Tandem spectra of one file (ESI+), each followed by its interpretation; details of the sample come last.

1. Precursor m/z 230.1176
strong (>30%): 107.0495 [C7H7O+] 124.0759 [C7H10NO+]
medium (5-30%): 95.0496 [C6H7O+] 113.0600 [C6H9O2+] 118.0865 230.1177 [precursor]
weak (<5%): 100.0760 101.0602 121.0649 136.0757 158.0602 212.0892 212.1074
Result: Composition C14H16NO2+; not identified further. Eluted at 2.7 min.

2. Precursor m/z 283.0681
strong (>30%): 122.0715 [C6H8N3+] 123.0793 [C6H9N3+•] 283.0681 [precursor]
medium (5-30%): 160.0757 [C10H10NO+] 265.0571 [C11H13N4S2+ loss of H2O]
weak (<5%): 81.0452 82.0530 90.9769 103.0008 132.0809 137.0459 143.9934 [C5H6NS2+] 162.0041 [C5H8NOS2+] 166.0721 167.0757 178.0436 231.8997 253.8799
Result: C11H15N4OS2+; most likely C11H14N4OS2 as [M+H]+. No structure assigned. Eluted at 1.5 min.
Chance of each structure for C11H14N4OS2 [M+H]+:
- Cc1ncc(Cn2c(C)c(CO)sc2=S)c(N)n1 (in silico), p=0.23
- not listed, p=0.77

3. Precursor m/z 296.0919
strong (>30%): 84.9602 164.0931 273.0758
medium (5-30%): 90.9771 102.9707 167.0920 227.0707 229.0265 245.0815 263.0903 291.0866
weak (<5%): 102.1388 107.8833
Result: Not annotated. Eluted at 2.1 min.

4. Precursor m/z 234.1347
strong (>30%): 150.0774 [C6H8N5+ loss of C5H8O]
medium (5-30%): 87.0446 216.1242 [C11H14N5+ loss of H2O] 234.1344 [precursor]
weak (<5%): 123.0793 137.0457 138.0501 162.0773 174.1124 199.0977 [C11H11N4+ loss of H2O + NH3]
Result: C11H16N5O+; most likely C11H15N5O as [M+H]+. No structure assigned. Class: Imidazopyrimidines. Eluted at 2.4 min.
Chance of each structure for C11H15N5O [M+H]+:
- 2-methyl-4-[(9-methylpurin-6-yl)amino]but-2-en-1-ol, CC(=CCNc1ncnc2c1ncn2C)CO, p=0.30
- 2-methyl-4-[(7-methylpurin-6-yl)amino]but-2-en-1-ol, CC(=CCNc1ncnc2ncn(C)c12)CO, p=0.04
- CC(=CCNc1ncn(C)c2ncnc1-2)CO (in silico), p=0.04
- CC(=CCN(C)c1ncnc2nc[nH]c12)CO (in silico), p=0.03
- not listed, p=0.59

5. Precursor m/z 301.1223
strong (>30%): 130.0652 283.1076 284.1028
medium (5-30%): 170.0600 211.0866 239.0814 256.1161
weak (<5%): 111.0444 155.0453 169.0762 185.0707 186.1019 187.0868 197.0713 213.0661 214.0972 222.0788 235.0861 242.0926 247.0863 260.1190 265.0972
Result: Unassigned. Eluted at 2.8 min.

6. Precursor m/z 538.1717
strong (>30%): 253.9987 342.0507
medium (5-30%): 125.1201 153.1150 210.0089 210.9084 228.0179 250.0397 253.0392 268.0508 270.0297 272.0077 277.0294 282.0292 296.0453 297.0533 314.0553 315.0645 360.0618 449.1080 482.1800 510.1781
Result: Not annotated. Eluted at 2.7 min.

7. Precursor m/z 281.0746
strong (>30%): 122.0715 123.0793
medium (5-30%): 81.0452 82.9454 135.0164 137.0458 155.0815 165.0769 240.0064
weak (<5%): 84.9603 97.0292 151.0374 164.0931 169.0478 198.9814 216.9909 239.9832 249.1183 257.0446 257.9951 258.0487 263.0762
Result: Unassigned. Eluted at 1.2 min.

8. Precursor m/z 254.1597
strong (>30%): 85.0290 [C4H5O2+] 127.0391 [C6H7O3+] 145.0495
medium (5-30%): 90.9771 91.0394 [C3H7O3+] 97.0288 [C5H5O2+] 109.0287 [C6H5O2+] 163.0600
weak (<5%): 81.0341 87.0445 99.0445 [C5H7O2+] 115.0393 150.0912 180.0866 212.9385 213.9223 237.1329
Result: C10H24NO6+; most likely C10H20O6 as [M+NH4]+. No structure assigned. Eluted at 2.2 min.
Chance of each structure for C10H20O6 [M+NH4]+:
- Butyl-a-glucopyranoside, CCCCOC1OC(CO)C(O)C(O)C1O, p=0.15
- 2-butan-2-yloxy-6-(hydroxymethyl)oxane-3,4,5-triol, CCC(C)OC1OC(CO)C(O)C(O)C1O, p=0.09
- 2-(hydroxymethyl)-6-(2-methylpropoxy)oxane-3,4,5-triol, CC(C)COC1OC(CO)C(O)C(O)C1O, p=0.07
- n-butyl-beta-d-fructopyranoside, CCCCOC1(CO)OCC(O)C(O)C1O, p=0.03
- not listed, p=0.66

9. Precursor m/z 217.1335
strong (>30%): 97.0764 [C5H9N2+] 121.0649 [C8H9O+ loss of C5H8N2] 217.1332 [precursor]
medium (5-30%): 129.0699 [C10H9+ loss of C3H8N2O] 144.0807 [C10H10N+ loss of C3H7NO]
weak (<5%): 80.9483 90.9770 91.0547 [C7H7+] 93.0704 [C7H9+] 95.0497 100.0398 103.0545 105.0703 111.0640 117.0701 123.0807 123.0919 131.0862 143.0850 147.0802 175.0869 199.1228
Result: Composition C13H17N2O+; not identified further. Eluted at 2.6 min.

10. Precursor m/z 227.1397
strong (>30%): 86.0969 [C5H12N+] 227.1391 [precursor]
medium (5-30%): 86.0606 [C4H8NO+] 114.0551 [C5H8NO2+] 181.1334 [C10H17N2O+ loss of CH2O2] 185.1284 [C9H17N2O2+ loss of C2H2O] 199.1440 [C10H19N2O2+ loss of CO] 203.9942 209.1280 [C11H17N2O2+ loss of H2O] 216.9904
weak (<5%): 90.9771 100.0397 [C4H6NO2+] 114.0916 [C6H12NO+] 125.0710 [C6H9N2O+] 136.1123 [C9H14N+ loss of C2H5NO3] 141.9950 153.1386 [C9H17N2+ loss of C2H2O3] 157.9895 163.0479 168.1023 [C9H14NO2+ loss of C2H5NO] 185.9849 198.9807
Result: C11H19N2O3+; most likely C11H18N2O3 as [M+H]+. No structure assigned. Class: Carboxylic acids and derivatives. Eluted at 1.0 min.

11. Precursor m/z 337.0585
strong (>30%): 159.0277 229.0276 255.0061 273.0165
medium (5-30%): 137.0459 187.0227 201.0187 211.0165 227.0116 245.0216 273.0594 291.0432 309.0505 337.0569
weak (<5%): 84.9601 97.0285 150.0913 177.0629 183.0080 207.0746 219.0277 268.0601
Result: Unknown. Eluted at 1.0 min.

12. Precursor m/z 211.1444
strong (>30%): 211.1441 [precursor]
medium (5-30%): 86.0970 [C5H12N+] 98.0605 [C5H8NO+] 151.0754 [C9H11O2+ loss of C2H8N2] 168.0492 177.0545 183.1129 [C9H15N2O2+ loss of C2H4] 183.1490 [C10H19N2O+ loss of CO]
weak (<5%): 86.0605 [C4H8NO+] 91.0547 [C7H7+] 114.0916 [C6H12NO+ loss of C5H7NO] 119.0492 [C8H7O+ loss of C3H12N2O] 126.0552 [C6H8NO2+ loss of C5H11N] 138.1277 [C9H16N+ loss of C2H3NO2] 146.0542 152.0696 155.1542 [C9H19N2+ loss of C2O2] 169.0759 169.0975 [C8H13N2O2+ loss of C3H6] 193.1341 [C11H17N2O+ loss of H2O] 194.0809 194.1177 [C11H16NO2+ loss of NH3]
Result: C11H19N2O2+; most likely C11H18N2O2 as [M+H]+. No structure assigned. Eluted at 2.8 min.
Chance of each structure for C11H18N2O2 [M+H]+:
- Cyclo(proline-leucine), CC(C)CC1NC(=O)C2CCCN2C1=O, p=0.46
- not listed, p=0.54

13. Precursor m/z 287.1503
strong (>30%): 287.1501 [precursor]
medium (5-30%): 81.0452 [C4H5N2+] 122.0716 [C6H8N3+] 139.0978 [C6H11N4+]
weak (<5%): 83.1141 86.0649 123.0789 140.0820 [C6H10N3O+] 149.0820 [C7H9N4+] 150.0899 163.0025 165.0771 [C7H9N4O+] 197.1286 225.1023 225.1216 241.1445 [C14H17N4+ loss of CH2O2]
Result: C15H19N4O2+; most likely C15H18N4O2 as [M+H]+. No structure assigned. Eluted at 2.0 min.
Chance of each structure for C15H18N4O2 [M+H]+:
- Cc1ncc(CNC(=O)C(O)Cc2ccccc2)c(N)n1 (in silico), p=0.23
- not listed, p=0.77

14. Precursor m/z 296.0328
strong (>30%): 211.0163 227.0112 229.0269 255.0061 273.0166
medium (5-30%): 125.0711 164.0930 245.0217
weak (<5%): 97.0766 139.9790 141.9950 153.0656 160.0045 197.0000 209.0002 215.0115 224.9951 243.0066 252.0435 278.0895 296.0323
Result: Unknown. Eluted at 1.1 min.

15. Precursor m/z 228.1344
strong (>30%): 141.1022 [C7H13N2O+ loss of C3H5NO2] 211.1076 [C10H15N2O3+ loss of NH3]
medium (5-30%): 85.0402 [C3H5N2O+] 105.9351 113.0348 [C4H5N2O2+] 113.1075 [C6H13N2+] 128.9508 146.9612 163.9401 169.0970 [C8H13N2O2+ loss of C2H5NO] 181.9507 186.9561
weak (<5%): 90.9482 90.9772 96.0812 118.9425 123.9455 135.9453 153.9557 163.9647 204.9670 228.1349 [precursor]
Result: C10H18N3O3+; most likely C10H17N3O3 as [M+H]+. No structure assigned. Class: Carboxylic acids and derivatives. Eluted at 1.7 min.
Chance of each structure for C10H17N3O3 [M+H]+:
- CC(C)CC1NC(=O)C(CC(N)=O)NC1=O, p=0.22
- Cordycedipeptide A, CCC(C)C1NC(=O)C(CC(N)=O)NC1=O, p=0.09
- not listed, p=0.69

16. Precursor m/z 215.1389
strong (>30%): 86.0970 [C5H12N+] 141.1022 [C7H13N2O+ loss of C3H6O2] 169.1336 [C9H17N2O+ loss of CH2O2] 197.1287 [C10H17N2O2+ loss of H2O] 215.1387 [precursor]
medium (5-30%): 86.0606 [C4H8NO+] 94.0292 [C5H4NO+] 101.0712 [C4H9N2O+] 107.0493 [C7H7O+] 109.0762 [C6H9N2+] 110.0602 [C6H8NO+] 111.0446 [C6H7O2+] 113.0712 [C5H9N2O+] 121.0767 [C7H9N2+ loss of C3H10O3] 126.1277 [C8H16N+ loss of C2H3NO3] 141.0658 [C6H9N2O2+ loss of C4H10O] 141.1385 [C8H17N2+ loss of C2H2O3] 144.0475 151.0868 [C8H11N2O+ loss of C2H8O2] 152.0706 [C8H10NO2+ loss of C2H9NO] 174.0524 187.1441 [C9H19N2O2+ loss of CO]
Result: C10H19N2O3+; most likely C10H18N2O3 as [M+H]+. No structure assigned. Eluted at 1.6 min.
Chance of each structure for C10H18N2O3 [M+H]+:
- CC(C)CC1NC(=O)C(C(C)O)NC1=O, p=0.17
- 3-butan-2-yl-6-(1-hydroxyethyl)piperazine-2,5-dione, CCC(C)C1NC(=O)C(C(C)O)NC1=O (in silico), p=0.05
- not listed, p=0.78

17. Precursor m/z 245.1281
strong (>30%): 120.0810 [C8H10N+] 182.0839 [C12H10N2+•] 245.1284 [precursor]
medium (5-30%): 81.0341 [C5H5O+] 98.0606 [C5H8NO+] 107.0495 [C7H7O+] 108.0528 138.0916 [C8H12NO+] 154.0737 217.1335 [C13H17N2O+ loss of CO] 227.1174 [C14H15N2O+ loss of H2O] 227.1387 230.0496
weak (<5%): 86.0969 121.0649 130.0651 131.0492 137.0458 139.0945 151.0751 172.1120 [C12H14N+ loss of C2H3NO2] 199.1226
Result: Composition C14H17N2O2+; not identified further. Class: Carboxylic acids and derivatives. Eluted at 2.8 min.

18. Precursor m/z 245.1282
strong (>30%): 181.0971 [C9H13N2O2+ loss of C5H4] 245.1283 [precursor]
medium (5-30%): 120.0810 [C8H10N+] 125.0711 [C6H9N2O+]
weak (<5%): 86.0970 90.9769 98.0605 153.0657 153.1023 154.0737 172.1123 209.9611 217.1336 [C13H17N2O+ loss of CO] 227.0832
Result: Composition C14H17N2O2+; not identified further. Class: Carboxylic acids and derivatives. Eluted at 1.3 min.

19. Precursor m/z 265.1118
strong (>30%): 122.0714 [C6H8N3+] 123.0792 [C6H9N3+•] 265.1116 [precursor]
medium (5-30%): 81.0454 [C4H5N2+] 220.0901 [C11H14N3S+ loss of CH3NO] 237.1165 [C11H17N4S+ loss of CO]
weak (<5%): 82.0529 115.0452 116.0526 [C5H10NS+] 126.0373 [C6H8NS+] 128.9536 137.0820 [C6H9N4+] 144.0476 [C6H10NOS+] 164.1053 174.1027 [C10H12N3+ loss of C2H5NOS] 178.0977 179.0635 [C9H11N2S+ loss of C3H6N2O] 183.9123 191.1289 [C10H15N4+ loss of C2H2OS] 237.1371 241.9185 247.0998
Result: Composition C12H17N4OS+; not identified further. Eluted at 2.1 min.

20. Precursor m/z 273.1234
strong (>30%): 273.1233 [precursor]
medium (5-30%): 195.0917 [C13H11N2+ loss of C2H6O3] 237.1021 [C15H13N2O+ loss of 2 H2O] 255.1127 [C15H15N2O2+ loss of H2O]
weak (<5%): 153.1028 181.0770 182.0832 183.0917 207.0908 209.1069 [C14H13N2+ loss of CH2O2 + H2O] 211.0864 [C13H11N2O+ loss of C2H6O2] 225.1022 [C14H13N2O+ loss of CH4O2]
Result: C15H17N2O3+; most likely C15H16N2O3 as [M+H]+. No structure assigned. Class: Harmala alkaloids. Eluted at 2.7 min.
Chance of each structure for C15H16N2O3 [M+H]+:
- OCC(O)C(O)Cc1nccc2c1[nH]c1ccccc12 (in silico), p=0.19
- 4-(9H-Pyrido[3,4-b]indol-1-yl)-1,2,4-butanetriol, OCC(O)CC(O)c1nccc2c1[nH]c1ccccc12, p=0.04
- not listed, p=0.77

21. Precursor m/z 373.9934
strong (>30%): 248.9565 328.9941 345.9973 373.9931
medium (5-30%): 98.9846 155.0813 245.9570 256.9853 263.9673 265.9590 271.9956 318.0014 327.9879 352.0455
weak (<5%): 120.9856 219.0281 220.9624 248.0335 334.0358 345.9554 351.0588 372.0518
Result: Unassigned. Eluted at 1.1 min.

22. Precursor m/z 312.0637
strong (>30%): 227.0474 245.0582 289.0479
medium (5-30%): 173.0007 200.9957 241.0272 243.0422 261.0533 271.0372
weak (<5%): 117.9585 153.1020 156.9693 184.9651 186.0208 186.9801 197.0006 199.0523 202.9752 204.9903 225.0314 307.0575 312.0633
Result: No confident match or formula. Eluted at 2.2 min.

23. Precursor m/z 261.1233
strong (>30%): 136.0757 [C8H10NO+] 261.1231 [precursor]
medium (5-30%): 107.0494 [C7H7O+] 120.0809 147.0439 [C9H7O2+] 154.0735 [C7H10N2O2+•] 155.0813 [C7H11N2O2+] 233.1282 [C13H17N2O2+ loss of CO]
weak (<5%): 86.0605 91.0547 98.0604 [C5H8NO+] 113.0711 [C5H9N2O+] 114.0550 119.0492 [C8H7O+] 153.0661 164.0703 170.0683 188.1068 [C12H14NO+ loss of C2H3NO2] 194.9407 197.1283 215.1177 216.1025
Result: Formula C14H16N2O3, ion [M+H]+. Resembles cyclo(tyrosyl-prolyl) (O=C1C(Cc2ccc(O)cc2)N=C(O)C2CCCN12) but not peak for peak; possibly an isomer. (Carboxylic acids and derivatives). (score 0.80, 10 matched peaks). Eluted at 2.6 min.

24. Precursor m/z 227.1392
strong (>30%): 86.0969 [C5H12N+] 227.1391 [precursor]
medium (5-30%): 86.0605 [C4H8NO+] 113.0712 [C5H9N2O+] 114.0552 [C5H8NO2+] 153.1384 [C9H17N2+ loss of C2H2O3] 181.1334 [C10H17N2O+ loss of CH2O2] 199.1439 [C10H19N2O2+ loss of CO]
weak (<5%): 90.9771 114.0914 [C6H12NO+] 136.1120 [C9H14N+ loss of C2H5NO3] 143.0813 170.0683 171.1485 182.1176 185.1281 209.1283 [C11H17N2O2+ loss of H2O] 210.1122
Result: Composition C11H19N2O3+; not identified further. Class: Carboxylic acids and derivatives. Eluted at 2.8 min.

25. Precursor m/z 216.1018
strong (>30%): 107.0495 [C7H7O+] 110.0603 [C6H8NO+]
medium (5-30%): 198.0662
weak (<5%): 96.0448 121.0650 122.0603 129.1023 171.1127 198.0911 216.1017 [precursor]
Result: C13H14NO2+; most likely C13H13NO2 as [M+H]+. No structure assigned. Eluted at 1.5 min.

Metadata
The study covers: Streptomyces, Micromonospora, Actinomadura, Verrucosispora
MS platform: Q Exactive
Study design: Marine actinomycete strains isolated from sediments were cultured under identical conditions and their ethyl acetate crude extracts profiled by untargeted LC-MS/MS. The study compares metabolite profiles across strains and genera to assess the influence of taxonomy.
Preparation in this study: Strains grown 7 days in medium A1 at 30 C, broth extracted with EtOAc, dissolved in MeOH at 2 mg/mL; Vanquish UHPLC, Kinetex C18 column, Q Exactive positive mode DDA.
This injection: extract: ethyl acetate; material: bacterial culture crude extract; time: 7 days; strain: PTE-029; method: Q Exactive, C18, positive mode; medium: medium A1
Data set: Bacterial extracts from Spur Estremadura
Accession: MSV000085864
